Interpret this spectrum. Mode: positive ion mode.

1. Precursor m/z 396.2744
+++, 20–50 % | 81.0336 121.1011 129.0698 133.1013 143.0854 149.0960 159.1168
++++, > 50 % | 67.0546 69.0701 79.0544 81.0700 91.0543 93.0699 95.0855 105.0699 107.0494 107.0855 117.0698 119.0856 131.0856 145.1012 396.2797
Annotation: Level 3: C22H34O5 | [M+NH4]+ | 5-[5-(acetyloxymethyl)-1,2,4a-trimethyl-7-oxo-3,4,8,8a-tetrahydro-2H-naphthalen-1-yl]-3-methylpentanoic acid or isomer | CC(=O)OCC1=CC(=O)CC2C1(C)CCC(C)C2(C)CCC(C)CC(=O)O. Class: Prenol lipids. Eluted at 3.6 min.
Annotated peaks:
159.1168: C12H15+
149.0960: C10H13O+
145.1012: C11H13+
143.0854: C11H11+
133.1013: C10H13+
131.0856: C10H11+
121.1011: C9H13+
119.0856: C9H11+
117.0698: C9H9+
107.0855: C8H11+
107.0494: C7H7O+
105.0699: C8H9+
95.0855: C7H11+
93.0699: C7H9+
91.0543: C7H7+
81.0700: C6H9+
79.0544: C6H7+
69.0701: C5H9+
67.0546: C5H7+

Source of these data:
Source given for the study: environmental samples
Acquired on: Q Exactive
Preparation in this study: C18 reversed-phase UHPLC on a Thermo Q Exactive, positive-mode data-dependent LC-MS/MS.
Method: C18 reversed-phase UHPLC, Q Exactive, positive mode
Dataset: EMP 500 Metabolomics
Accession: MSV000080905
